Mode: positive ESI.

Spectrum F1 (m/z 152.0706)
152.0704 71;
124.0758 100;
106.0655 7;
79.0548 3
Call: Composition C8H10NO2+; not identified further. Class: Pyridines and derivatives. RT = 54 s.
Fragment ions: 106.0655 = C7H8N+ (CH2O2 lost); 124.0758 = C7H10NO+ (CO lost); 152.0704 = C8H10NO2+ precursor

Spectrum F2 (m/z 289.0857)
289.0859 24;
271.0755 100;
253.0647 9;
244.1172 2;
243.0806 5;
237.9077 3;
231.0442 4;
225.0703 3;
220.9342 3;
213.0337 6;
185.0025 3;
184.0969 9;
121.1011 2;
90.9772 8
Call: Best ion formula, uncertain: C19H13O3+. RT = 116 s.
Fragment ions: 243.0806 = C18H11O+ (CH2O2 lost); 271.0755 = C19H11O2+ (H2O lost); 289.0859 = C19H13O3+ precursor

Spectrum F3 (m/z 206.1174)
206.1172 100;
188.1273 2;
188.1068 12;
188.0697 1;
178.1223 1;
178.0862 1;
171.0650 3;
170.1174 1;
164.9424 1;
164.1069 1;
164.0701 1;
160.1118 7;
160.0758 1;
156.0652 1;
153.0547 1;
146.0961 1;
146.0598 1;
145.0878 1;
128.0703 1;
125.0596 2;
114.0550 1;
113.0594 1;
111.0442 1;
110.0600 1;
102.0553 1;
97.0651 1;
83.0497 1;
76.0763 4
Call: Composition C12H16NO2+; not identified further. RT = 87 s.
Fragment ions: 76.0763 = C3H10NO+; 83.0497 = C5H7O+; 97.0651 = C6H9O+; 102.0553 = C4H8NO2+; 110.0600 = C6H8NO+ (C6H8O lost); 111.0442 = C6H7O2+ (C6H9N lost); 113.0594 = C6H9O2+ (C6H7N lost); 114.0550 = C5H8NO2+ (C7H8 lost); 125.0596 = C7H9O2+ (C5H7N lost); 128.0703 = C6H10NO2+ (C6H6 lost); 146.0598 = C9H8NO+ (C3H8O lost); 146.0961 = C10H12N+ (C2H4O2 lost); 160.0758 = C10H10NO+ (C2H6O lost); 160.1118 = C11H14N+ (CH2O2 lost); 164.0701 = C9H10NO2+ (C3H6 lost); 164.1069 = C10H14NO+ (C2H2O lost); 178.0862 = C10H12NO2+ (C2H4 lost); 178.1223 = C11H16NO+ (CO lost); 188.1068 = C12H14NO+ (H2O lost); 206.1172 = C12H16NO2+ precursor

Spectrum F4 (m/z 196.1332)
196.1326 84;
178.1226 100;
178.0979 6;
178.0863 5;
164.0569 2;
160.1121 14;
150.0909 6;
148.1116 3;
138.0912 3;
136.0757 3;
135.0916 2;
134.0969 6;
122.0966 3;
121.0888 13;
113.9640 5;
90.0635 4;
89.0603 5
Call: Composition C11H18NO2+; not identified further. RT = 61 s.
Fragment ions: 134.0969 = C9H12N+ (C2H6O2 lost); 150.0909 = C9H12NO+ (C2H6O lost); 160.1121 = C11H14N+ (2 H2O lost); 178.1226 = C11H16NO+ (H2O lost); 196.1326 = C11H18NO2+ precursor

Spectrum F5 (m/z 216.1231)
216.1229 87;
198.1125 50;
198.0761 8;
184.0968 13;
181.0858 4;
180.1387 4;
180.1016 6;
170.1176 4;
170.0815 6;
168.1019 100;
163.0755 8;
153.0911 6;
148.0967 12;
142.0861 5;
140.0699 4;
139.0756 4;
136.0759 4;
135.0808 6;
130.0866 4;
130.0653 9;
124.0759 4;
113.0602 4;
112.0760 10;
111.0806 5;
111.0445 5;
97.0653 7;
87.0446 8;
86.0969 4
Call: Composition C10H18NO4+; not identified further. RT = 127 s.
Fragment ions: 87.0446 = C4H7O2+; 97.0653 = C6H9O+; 111.0445 = C6H7O2+; 111.0806 = C7H11O+; 112.0760 = C6H10NO+; 113.0602 = C6H9O2+; 130.0653 = C9H8N+ (CH10O4 lost); 130.0866 = C6H12NO2+ (C4H6O2 lost); 135.0808 = C9H11O+ (CH7NO3 lost); 136.0759 = C8H10NO+ (C2H8O3 lost); 140.0699 = C7H10NO2+ (C3H8O2 lost); 142.0861 = C7H12NO2+ (C3H6O2 lost); 148.0967 = C6H14NO3+ (C4H4O lost); 153.0911 = C9H13O2+ (CH5NO2 lost); 163.0755 = C10H11O2+ (2 H2O + NH3 lost); 168.1019 = C9H14NO2+ (CH4O2 lost); 170.0815 = C8H12NO3+ (C2H6O lost); 170.1176 = C9H16NO2+ (CH2O2 lost); 180.1016 = C10H14NO2+ (2 H2O lost); 184.0968 = C9H14NO3+ (CH4O lost); 198.1125 = C10H16NO3+ (H2O lost); 216.1229 = C10H18NO4+ precursor

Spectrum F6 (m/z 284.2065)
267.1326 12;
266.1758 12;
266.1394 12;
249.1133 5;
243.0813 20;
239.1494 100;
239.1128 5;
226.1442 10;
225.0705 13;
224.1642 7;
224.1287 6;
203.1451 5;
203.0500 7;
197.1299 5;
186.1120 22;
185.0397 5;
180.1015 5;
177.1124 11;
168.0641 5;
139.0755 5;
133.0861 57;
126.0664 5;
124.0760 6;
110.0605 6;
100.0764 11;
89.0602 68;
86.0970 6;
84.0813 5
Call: Composition C12H30NO6+; not identified further. Class: Organooxygen compounds. RT = 122 s.
Fragment ions: 89.0602 = C4H9O2+; 133.0861 = C6H13O3+; 139.0755 = C8H11O2+; 186.1120 = C9H16NO3+ (C3H14O3 lost); 239.1494 = C10H23O6+ (C2H7N lost)

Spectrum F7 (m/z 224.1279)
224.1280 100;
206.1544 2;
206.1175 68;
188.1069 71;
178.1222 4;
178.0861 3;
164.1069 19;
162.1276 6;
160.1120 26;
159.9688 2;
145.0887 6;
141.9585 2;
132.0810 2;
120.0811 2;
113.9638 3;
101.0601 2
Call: Composition C12H18NO3+; not identified further. RT = 108 s.
Fragment ions: 160.1120 = C11H14N+ (CH2O2 + H2O lost); 162.1276 = C11H16N+ (CH2O3 lost); 164.1069 = C10H14NO+ (C2H4O2 lost); 178.0861 = C10H12NO2+ (C2H6O lost); 178.1222 = C11H16NO+ (CH2O2 lost); 188.1069 = C12H14NO+ (2 H2O lost); 206.1175 = C12H16NO2+ (H2O lost); 224.1280 = C12H18NO3+ precursor

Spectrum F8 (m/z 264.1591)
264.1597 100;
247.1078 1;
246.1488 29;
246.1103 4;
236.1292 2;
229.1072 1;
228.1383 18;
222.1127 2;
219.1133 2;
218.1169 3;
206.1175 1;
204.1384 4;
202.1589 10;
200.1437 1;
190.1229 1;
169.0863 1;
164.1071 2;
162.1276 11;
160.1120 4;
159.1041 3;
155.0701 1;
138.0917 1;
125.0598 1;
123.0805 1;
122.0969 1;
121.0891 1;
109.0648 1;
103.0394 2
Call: Ion C15H22NO3+, likely [M+H]+ of C15H21NO3; structure open. RT = 114 s.
Fragment ions: 103.0394 = C4H7O3+; 109.0648 = C7H9O+; 122.0969 = C8H12N+; 125.0598 = C7H9O2+; 138.0917 = C8H12NO+; 155.0701 = C8H11O3+; 159.1041 = C11H13N+•; 160.1120 = C11H14N+; 162.1276 = C11H16N+; 164.1071 = C10H14NO+; 169.0863 = C9H13O3+ (C6H9N lost); 190.1229 = C12H16NO+ (C3H6O2 lost); 200.1437 = C14H18N+ (CH2O2 + H2O lost); 202.1589 = C14H20N+ (CH2O3 lost); 204.1384 = C13H18NO+ (C2H4O2 lost); 206.1175 = C12H16NO2+ (C3H6O lost); 222.1127 = C12H16NO3+ (C3H6 lost); 228.1383 = C15H18NO+ (2 H2O lost); 236.1292 = C13H18NO3+ (C2H4 lost); 246.1488 = C15H20NO2+ (H2O lost); 264.1597 = C15H22NO3+ precursor

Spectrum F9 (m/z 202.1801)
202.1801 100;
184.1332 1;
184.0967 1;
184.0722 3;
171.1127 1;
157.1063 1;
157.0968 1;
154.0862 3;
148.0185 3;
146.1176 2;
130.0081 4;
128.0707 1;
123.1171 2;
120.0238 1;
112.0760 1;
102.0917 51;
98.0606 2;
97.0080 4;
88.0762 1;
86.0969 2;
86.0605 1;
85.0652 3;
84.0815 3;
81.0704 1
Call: Composition C11H24NO2+; not identified further. RT = 47 s.
Fragment ions: 84.0815 = C5H10N+; 85.0652 = C5H9O+; 86.0969 = C5H12N+; 102.0917 = C5H12NO+; 123.1171 = C9H15+ (C2H9NO2 lost); 146.1176 = C7H16NO2+ (C4H8 lost); 202.1801 = C11H24NO2+ precursor
Chance of each structure for C11H23NO2 [M+H]+: 4-Hydroxy-1-(2-hydroxyethyl)-2,2,6,6-tetramethylpiperidine, CC1(C)CC(O)CC(C)(C)N1CCO: 0.34; 1-(2-hydroxyethyl)-2,2,5,5-tetramethylpiperidin-4-ol, CC1(C)CN(CCO)C(C)(C)CC1O: 0.04; none of these: 0.62

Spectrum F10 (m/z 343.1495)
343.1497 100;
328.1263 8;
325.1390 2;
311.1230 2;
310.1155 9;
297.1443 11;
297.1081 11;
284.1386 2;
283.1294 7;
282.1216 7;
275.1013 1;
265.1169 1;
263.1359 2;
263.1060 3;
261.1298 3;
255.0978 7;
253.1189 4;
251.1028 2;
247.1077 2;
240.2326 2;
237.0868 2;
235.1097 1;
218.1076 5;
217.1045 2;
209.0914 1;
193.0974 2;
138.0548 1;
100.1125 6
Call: Ion C15H23N2O7+, likely [M+H]+ of C15H22N2O7; structure open. Class: Carboxylic acids and derivatives. RT = 69 s.
Fragment ions: 100.1125 = C6H14N+; 138.0548 = C7H8NO2+; 193.0974 = C10H13N2O2+; 237.0868 = C11H13N2O4+; 247.1077 = C13H15N2O3+ (C2H8O4 lost); 251.1028 = C12H15N2O4+ (C3H8O3 lost); 253.1189 = C12H17N2O4+ (C3H6O3 lost); 255.0978 = C11H15N2O5+ (C4H8O2 lost); 275.1013 = C11H17NO7+•; 282.1216 = C13H18N2O5+•; 283.1294 = C13H19N2O5+ (C2H4O2 lost); 297.1081 = C13H17N2O6+ (C2H6O lost); 297.1443 = C14H21N2O5+ (CH2O2 lost); 310.1155 = C14H18N2O6+•; 325.1390 = C15H21N2O6+ (H2O lost); 328.1263 = C14H20N2O7+•; 343.1497 = C15H23N2O7+ precursor

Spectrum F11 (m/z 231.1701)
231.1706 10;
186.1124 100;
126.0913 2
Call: Composition C11H23N2O3+; not identified further. RT = 73 s.
Fragment ions: 186.1124 = C9H16NO3+ (C2H7N lost); 231.1706 = C11H23N2O3+ precursor

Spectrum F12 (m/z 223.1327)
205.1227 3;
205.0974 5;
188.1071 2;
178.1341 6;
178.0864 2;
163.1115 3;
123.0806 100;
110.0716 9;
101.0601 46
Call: Ion C13H19O3+, likely [M+H]+ of C13H18O3; structure open. RT = 68 s.
Fragment ions: 101.0601 = C5H9O2+

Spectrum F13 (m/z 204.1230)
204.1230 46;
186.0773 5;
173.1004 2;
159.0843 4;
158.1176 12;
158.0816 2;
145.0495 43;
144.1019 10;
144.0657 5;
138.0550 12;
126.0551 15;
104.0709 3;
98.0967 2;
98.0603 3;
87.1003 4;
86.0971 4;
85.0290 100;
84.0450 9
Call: [M]+ of C9H18NO4: Acetylcarnitine, CC(=O)OC(CC(=O)O)C[N+](C)(C)C. RT = 55 s.
Fragment ions: 84.0450 = C4H6NO+; 85.0290 = C4H5O2+ acylcarnitine marker; 86.0971 = C5H12N+; 126.0551 = C6H8NO2+ (C3H10O2 lost); 138.0550 = C7H8NO2+ (C2H10O2 lost); 144.0657 = C6H10NO3+ (C3H8O lost); 144.1019 = C7H14NO2+ (C2H4O2 lost); 145.0495 = C6H9O4+ (C3H9N lost); 158.1176 = C8H16NO2+ (CH2O2 lost); 204.1230 = C9H18NO4+ precursor
Chance of each structure for C9H18NO4 [M]+: Acetylcarnitine, CC(=O)OC(CC(=O)O)C[N+](C)(C)C: 0.93; none of these: 0.07

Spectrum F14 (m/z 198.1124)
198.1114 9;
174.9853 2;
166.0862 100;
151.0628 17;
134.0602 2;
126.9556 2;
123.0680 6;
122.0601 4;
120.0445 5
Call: Ion C10H16NO3+, likely [M+H]+ of C10H15NO3; structure open. RT = 122 s.
Fragment ions: 120.0445 = C7H6NO+ (C3H10O2 lost); 122.0601 = C7H8NO+ (C3H8O2 lost); 151.0628 = C8H9NO2+•; 166.0862 = C9H12NO2+ (CH4O lost); 198.1114 = C10H16NO3+ precursor

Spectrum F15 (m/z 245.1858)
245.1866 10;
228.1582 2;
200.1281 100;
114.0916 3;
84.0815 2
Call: Composition C12H25N2O3+; not identified further. RT = 134 s.
Fragment ions: 200.1281 = C10H18NO3+ (C2H7N lost); 245.1866 = C12H25N2O3+ precursor

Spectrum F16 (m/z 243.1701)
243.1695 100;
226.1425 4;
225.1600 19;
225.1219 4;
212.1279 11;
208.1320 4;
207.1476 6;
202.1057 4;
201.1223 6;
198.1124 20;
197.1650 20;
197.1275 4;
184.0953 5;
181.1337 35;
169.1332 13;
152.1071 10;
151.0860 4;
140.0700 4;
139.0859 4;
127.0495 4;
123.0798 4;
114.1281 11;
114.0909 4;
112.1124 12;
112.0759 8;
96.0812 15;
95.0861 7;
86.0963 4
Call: Composition C12H23N2O3+; not identified further. RT = 74 s.
Fragment ions: 86.0963 = C5H12N+; 95.0861 = C7H11+; 96.0812 = C6H10N+; 112.0759 = C6H10NO+; 112.1124 = C7H14N+; 114.0909 = C6H12NO+; 114.1281 = C7H16N+; 127.0495 = C5H7N2O2+; 139.0859 = C7H11N2O+; 140.0700 = C7H10NO2+; 152.1071 = C9H14NO+ (C3H9NO2 lost); 169.1332 = C9H17N2O+ (C3H6O2 lost); 181.1337 = C10H17N2O+ (C2H6O2 lost); 197.1650 = C11H21N2O+ (CH2O2 lost); 198.1124 = C10H16NO3+ (C2H7N lost); 212.1279 = C11H18NO3+ (CH5N lost); 225.1600 = C12H21N2O2+ (H2O lost); 243.1695 = C12H23N2O3+ precursor

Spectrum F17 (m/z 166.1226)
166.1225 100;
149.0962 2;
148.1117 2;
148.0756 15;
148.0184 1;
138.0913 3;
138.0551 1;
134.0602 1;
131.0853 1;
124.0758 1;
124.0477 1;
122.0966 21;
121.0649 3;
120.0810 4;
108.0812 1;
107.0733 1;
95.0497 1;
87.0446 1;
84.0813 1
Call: Composition C10H16NO+; not identified further. RT = 57 s.
Fragment ions: 120.0810 = C8H10N+ (C2H6O lost); 121.0649 = C8H9O+ (C2H7N lost); 122.0966 = C8H12N+ (C2H4O lost); 138.0913 = C8H12NO+ (C2H4 lost); 148.1117 = C10H14N+ (H2O lost); 149.0962 = C10H13O+ (NH3 lost); 166.1225 = C10H16NO+ precursor

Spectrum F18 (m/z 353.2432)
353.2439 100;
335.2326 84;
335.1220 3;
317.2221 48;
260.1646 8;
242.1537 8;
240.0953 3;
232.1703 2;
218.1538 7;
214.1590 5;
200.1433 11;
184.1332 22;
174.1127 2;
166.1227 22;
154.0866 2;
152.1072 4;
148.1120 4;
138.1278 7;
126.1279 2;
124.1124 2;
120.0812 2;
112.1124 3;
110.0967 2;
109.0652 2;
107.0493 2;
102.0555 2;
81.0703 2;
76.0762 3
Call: Ion C19H33N2O4+, likely [M+H]+ of C19H32N2O4; structure open. RT = 138 s.
Fragment ions: 138.1278 = C9H16N+; 148.1120 = C10H14N+; 152.1072 = C9H14NO+; 166.1227 = C10H16NO+; 184.1332 = C10H18NO2+; 218.1538 = C14H20NO+; 242.1537 = C16H20NO+; 260.1646 = C16H22NO2+ (C3H11NO2 lost); 317.2221 = C19H29N2O2+ (2 H2O lost); 335.2326 = C19H31N2O3+ (H2O lost); 353.2439 = C19H33N2O4+ precursor

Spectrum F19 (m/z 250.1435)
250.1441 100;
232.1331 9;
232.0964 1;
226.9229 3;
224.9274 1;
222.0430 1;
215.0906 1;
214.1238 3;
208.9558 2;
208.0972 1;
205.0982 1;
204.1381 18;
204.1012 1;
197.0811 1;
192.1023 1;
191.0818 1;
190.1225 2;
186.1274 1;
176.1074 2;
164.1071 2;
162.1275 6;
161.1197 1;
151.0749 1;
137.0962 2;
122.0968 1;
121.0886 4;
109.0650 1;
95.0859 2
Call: Composition C14H20NO3+; not identified further. RT = 105 s.
Fragment ions: 95.0859 = C7H11+; 109.0650 = C7H9O+; 122.0968 = C8H12N+; 151.0749 = C9H11O2+ (C5H9NO lost); 162.1275 = C11H16N+ (C3H4O3 lost); 164.1071 = C10H14NO+ (C4H6O2 lost); 176.1074 = C11H14NO+ (C3H6O2 lost); 186.1274 = C13H16N+ (CH2O2 + H2O lost); 190.1225 = C12H16NO+ (C2H4O2 lost); 192.1023 = C11H14NO2+ (C3H6O lost); 204.1381 = C13H18NO+ (CH2O2 lost); 208.0972 = C11H14NO3+ (C3H6 lost); 214.1238 = C14H16NO+ (2 H2O lost); 232.1331 = C14H18NO2+ (H2O lost); 250.1441 = C14H20NO3+ precursor

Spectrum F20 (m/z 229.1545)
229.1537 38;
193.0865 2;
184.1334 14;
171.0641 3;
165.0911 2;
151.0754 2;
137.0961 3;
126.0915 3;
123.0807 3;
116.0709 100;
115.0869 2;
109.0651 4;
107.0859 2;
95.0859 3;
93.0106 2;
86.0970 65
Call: Ion C11H21N2O3+, likely [M+H]+ of C11H20N2O3; structure open. Class: Carboxylic acids and derivatives. RT = 130 s.
Fragment ions: 86.0970 = C5H12N+; 116.0709 = C5H10NO2+; 184.1334 = C10H18NO2+ (CH3NO lost); 229.1537 = C11H21N2O3+ precursor
Chance of each structure for C11H20N2O3 [M+H]+: Leucylproline, CC(C)CC(N)C(=O)N1CCCC1C(=O)O: 0.07; H-Ile-Pro-OH, CCC(C)C(N)C(=O)N1CCCC1C(=O)O: 0.06; none of these: 0.87

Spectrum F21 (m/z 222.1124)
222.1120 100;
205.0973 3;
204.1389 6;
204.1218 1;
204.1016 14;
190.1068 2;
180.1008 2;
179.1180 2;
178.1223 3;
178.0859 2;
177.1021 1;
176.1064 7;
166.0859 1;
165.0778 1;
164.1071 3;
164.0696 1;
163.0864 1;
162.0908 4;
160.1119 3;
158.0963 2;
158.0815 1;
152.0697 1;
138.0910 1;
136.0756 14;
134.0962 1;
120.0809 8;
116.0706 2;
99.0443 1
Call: Composition C12H16NO3+; not identified further. RT = 67 s.
Fragment ions: 99.0443 = C5H7O2+; 116.0706 = C5H10NO2+; 120.0809 = C8H10N+; 134.0962 = C9H12N+ (C3H4O3 lost); 136.0756 = C8H10NO+ (C4H6O2 lost); 138.0910 = C8H12NO+ (C4H4O2 lost); 158.0815 = C7H12NO3+ (C5H4 lost); 158.0963 = C11H12N+ (CH2O2 + H2O lost); 160.1119 = C11H14N+ (CH2O3 lost); 162.0908 = C10H12NO+ (C2H4O2 lost); 164.1071 = C10H14NO+ (C2H2O2 lost); 166.0859 = C9H12NO2+ (C3H4O lost); 176.1064 = C11H14NO+ (CH2O2 lost); 178.0859 = C10H12NO2+ (C2H4O lost); 178.1223 = C11H16NO+ (CO2 lost); 204.1016 = C12H14NO2+ (H2O lost); 222.1120 = C12H16NO3+ precursor
Chance of each structure for C12H15NO3 [M+H]+: 1-[2-hydroxy-4-(4-morpholinyl)phenyl]ethanone, CC(=O)c1ccc(N2CCOCC2)cc1O: 0.14; none of these: 0.86

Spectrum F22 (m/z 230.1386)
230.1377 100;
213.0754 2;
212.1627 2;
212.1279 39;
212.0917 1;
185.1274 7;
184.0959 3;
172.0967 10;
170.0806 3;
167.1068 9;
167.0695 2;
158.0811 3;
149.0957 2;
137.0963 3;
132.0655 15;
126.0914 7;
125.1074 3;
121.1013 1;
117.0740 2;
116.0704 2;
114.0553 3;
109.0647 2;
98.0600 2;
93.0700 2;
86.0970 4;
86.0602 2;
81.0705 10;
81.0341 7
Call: Composition C11H20NO4+; not identified further. RT = 126 s.
Fragment ions: 81.0341 = C5H5O+; 81.0705 = C6H9+; 86.0602 = C4H8NO+; 86.0970 = C5H12N+; 93.0700 = C7H9+; 98.0600 = C5H8NO+; 109.0647 = C7H9O+; 114.0553 = C5H8NO2+; 116.0704 = C5H10NO2+; 126.0914 = C7H12NO+; 132.0655 = C5H10NO3+ (C6H10O lost); 149.0957 = C10H13O+ (CH7NO3 lost); 158.0811 = C7H12NO3+ (C4H8O lost); 167.1068 = C10H15O2+ (CH5NO2 lost); 170.0806 = C8H12NO3+ (C3H8O lost); 172.0967 = C8H14NO3+ (C3H6O lost); 212.1279 = C11H18NO3+ (H2O lost); 230.1377 = C11H20NO4+ precursor

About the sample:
Source given for the study: environmental samples
Acquired on: Q Exactive
Preparation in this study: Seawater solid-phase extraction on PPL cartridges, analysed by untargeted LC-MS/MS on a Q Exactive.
Extract: PPL solid-phase extraction
Material: coastal sea water DOM
Title: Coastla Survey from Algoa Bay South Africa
